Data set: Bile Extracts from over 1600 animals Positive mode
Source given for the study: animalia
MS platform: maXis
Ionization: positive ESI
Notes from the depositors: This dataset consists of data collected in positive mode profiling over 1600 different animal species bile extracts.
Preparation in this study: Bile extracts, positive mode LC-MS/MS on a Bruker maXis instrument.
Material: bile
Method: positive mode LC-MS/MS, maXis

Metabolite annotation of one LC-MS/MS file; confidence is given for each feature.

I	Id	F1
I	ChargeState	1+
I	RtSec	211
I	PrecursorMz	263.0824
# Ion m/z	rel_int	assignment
149.0490	0.024
173.0613	0.021
176.0356	0.019	C9H6NO3+ (C4H6FN lost)
177.0827	0.082	C10H10FN2+ (C3H2O3 lost)
189.0832	0.024	C11H10FN2+ (C2H2O3 lost)
198.0792	0.019
203.0659	0.021
204.0323	0.200
205.0385	0.038
217.0489	0.023
217.0803	0.084
218.1337	0.018
221.0521	0.020
222.0429	0.214
223.0438	0.024
245.0723	0.249	C13H10FN2O2+ (H2O lost)
246.0732	0.063
263.0811	1.000	C13H12FN2O3+ (precursor)
$$$$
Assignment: Ion C13H12FN2O3+, likely [M+H]+ of C13H11FN2O3; structure open. Class: Quinolines and derivatives. Estimated probability 0.96.
Candidates for C13H11FN2O3 [M+H]+, with the chance of each: 0.38 Nc1cc2c(cc1F)c(=O)c(C(=O)O)cn2C1CC1 | 0.62 other

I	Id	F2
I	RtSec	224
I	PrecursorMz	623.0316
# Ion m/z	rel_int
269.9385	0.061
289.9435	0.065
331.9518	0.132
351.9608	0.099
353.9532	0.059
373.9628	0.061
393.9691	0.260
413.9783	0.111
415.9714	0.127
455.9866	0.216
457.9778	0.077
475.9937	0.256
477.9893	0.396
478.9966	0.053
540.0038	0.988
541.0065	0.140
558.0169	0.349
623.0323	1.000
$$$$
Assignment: No annotation.

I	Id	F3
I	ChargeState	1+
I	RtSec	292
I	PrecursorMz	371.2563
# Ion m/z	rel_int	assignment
143.0887	0.245
145.1033	0.788
155.0896	0.339
157.1007	0.809	C12H13+
159.1158	0.559	C12H15+
169.1029	0.312
183.1155	0.354	C14H15+
185.1336	0.441	C14H17+
197.1330	0.810	C15H17+
198.1384	0.271
199.1493	0.285	C15H19+
211.1486	1.000	C16H19+
225.1642	0.574	C17H21+
252.1808	0.429
311.1956	0.268
353.2472	0.895	C24H33O2+ (H2O lost)
354.2457	0.356
371.2538	0.369	C24H35O3+ (precursor)
$$$$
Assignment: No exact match. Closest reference: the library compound, CC(CCC(=O)O)C1CCC2(O)C3C(O)CC4CC(O)CCC4(C)C3CCC12C ([M+H-2H2O]+ 373.2737), shifted by -2.0157 (-H2). That gives C24H35O3+. The link is tentative.

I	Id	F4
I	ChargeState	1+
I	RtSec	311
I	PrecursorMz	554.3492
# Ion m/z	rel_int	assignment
126.0235	0.306
145.1051	0.469	C8H17S+
147.1163	0.262	C11H15+
159.1160	0.453	C12H15+
171.1180	0.253	C13H15+
173.1372	0.329	C10H21S+
185.1358	0.345	C11H21S+
187.1488	0.256	C14H19+
199.1484	0.361	C15H19+
213.1642	0.357	C16H21+
215.1794	0.267	C16H23+
227.1796	0.291	C17H23+
253.1962	1.000
255.2117	0.443
264.1248	0.535
393.3099	0.828
518.3246	0.969	C30H48NO4S+ (2 H2O lost)
519.3315	0.448
$$$$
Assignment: Best ion formula, uncertain: C30H52NO6S+. Class: Steroids and steroid derivatives. Estimated probability 0.67.

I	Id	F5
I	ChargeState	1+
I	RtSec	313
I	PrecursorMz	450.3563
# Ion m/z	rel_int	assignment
142.1265	0.591
145.1024	0.722	C11H13+
147.1192	0.434
159.1189	0.931
161.1335	0.301	C12H17+
171.1171	0.358	C13H15+
173.1335	0.346	C13H17+
185.1322	0.338	C14H17+
187.1494	0.325	C14H19+
199.1462	0.409	C15H19+
213.1641	0.655	C16H21+
227.1795	0.567	C17H23+
231.1712	0.296
241.1952	0.407	C18H25+
253.1947	0.803
379.2976	0.971	C27H39O+ (H9NO3 lost)
396.3227	1.000
397.3129	0.377	C27H41O2+ (2 H2O + NH3 lost)
$$$$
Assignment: Composition C27H48NO4+; not identified further. Estimated probability 0.95.

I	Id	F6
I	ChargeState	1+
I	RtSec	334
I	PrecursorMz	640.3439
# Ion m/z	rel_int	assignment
122.0617	0.176
140.0717	0.116	C7H10NO2+
152.0724	0.172
170.0843	0.061
188.0940	0.589
189.0859	0.039
199.0186	0.037
206.1025	0.097	C8H16NO5+
220.0393	0.086
294.0771	0.087	C17H12NO4+
337.2713	1.000	C21H37O3+
338.2767	0.247
339.2719	0.043
538.2908	0.099	C28H45NO7P+
539.3013	0.042
556.2986	0.239	C28H47NO8P+ (CH8O4 lost)
557.3102	0.077	C25H50O11P+ (C4H5NO lost)
604.3170	0.037
$$$$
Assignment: Ion C29H55NO12P+, likely [M+H]+ of C29H54NO12P; structure open. Class: Glycerophospholipids. Estimated probability 0.96.
Candidates for C29H54NO12P [M+H]+, with the chance of each: 0.44 CCCCCC=CCC=CCCCCCCCC(=O)OCC(O)COP(=O)(O)OCCNCC1(O)OCC(O)C(O)C1O | 0.27 CCCCCC=CCC=CCCCCCCCC(=O)OC(CO)COP(=O)(O)OCCNCC1(O)OCC(O)C(O)C1O | 0.06 Hexosyl LPE 18:2, CCCCCC=CCC=CCCCCCCCC(=O)OC(CO)COP(=O)(O)OCCNC1OC(CO)C(O)C(O)C1O | 0.23 other

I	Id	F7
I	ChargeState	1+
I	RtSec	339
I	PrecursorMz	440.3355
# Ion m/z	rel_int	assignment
107.0887	0.151
133.1049	0.155
147.1217	0.244
161.1351	0.195
187.1471	0.174	C14H19+
189.1275	0.149	C13H17O+
199.1518	0.259
213.1616	0.142	C16H21+
227.1410	0.150	C16H19O+
229.1572	0.184	C16H21O+
231.1687	0.215
241.1625	0.183
261.1849	0.187
275.2076	0.212
369.2761	1.000	C25H37O2+ (H9NO3 lost)
370.2862	0.389
387.2890	0.511	C25H39O3+ (2 H2O + NH3 lost)
388.2923	0.260
$$$$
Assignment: Composition C25H46NO5+; not identified further. Estimated probability 0.95.

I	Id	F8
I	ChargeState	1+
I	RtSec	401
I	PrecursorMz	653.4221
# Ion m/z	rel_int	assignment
114.0676	0.036
125.0569	0.037	C5H10NaO2+
138.1175	0.037
181.0307	0.038
232.0855	0.060
254.0714	0.039
266.9626	0.033
313.1460	0.037	C12H25O9+
325.2000	0.038
343.1241	0.033
346.9986	0.032
389.3430	0.036	C26H45O2+
445.2727	0.036	C21H42NaO8+
622.0385	0.036
653.4183	1.000	C34H62NaO10+ (precursor)
$$$$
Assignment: Ion C34H62NaO10+, likely [M+Na]+ of C34H62O10; structure open. Another ion of the same compound would help confirm this. Estimated probability 0.91.

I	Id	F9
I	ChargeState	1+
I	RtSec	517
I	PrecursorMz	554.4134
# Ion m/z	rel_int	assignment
121.0617	0.010
135.0059	0.005
135.0828	0.007
149.1013	0.010
184.8923	0.008
191.1545	0.005
216.9206	0.012
226.9459	0.010
276.1408	0.015
276.1903	0.083	C15H27NNaO2+
277.1879	0.015
298.0871	0.006
298.1291	0.025
298.1760	0.252	C17H25NNaO2+
299.1822	0.050
346.7784	0.006
383.3281	0.027
554.4153	1.000	C33H57NNaO4+ (precursor)
$$$$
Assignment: Ion C33H57NNaO4+, likely [M+Na]+ of C33H57NO4; structure open. Estimated probability 0.95.

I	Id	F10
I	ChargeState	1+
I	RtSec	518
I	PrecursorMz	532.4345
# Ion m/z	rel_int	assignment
121.0682	0.244
135.0046	0.077
135.0649	0.050	C5H11O4+
135.0813	0.084	C9H11O+
149.1004	0.147
158.9704	0.081
191.1501	0.091
192.1470	0.092
200.9502	0.055
208.1710	0.150	C13H22NO+
209.1834	0.036
226.9500	0.035
276.1964	1.000	C17H26NO2+
277.2011	0.168
278.2016	0.041
294.1787	0.053
294.2094	0.305
295.2126	0.085
$$$$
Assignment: Ion C33H58NO4+, likely [M+H]+ of C33H57NO4; structure open. Estimated probability 0.91.
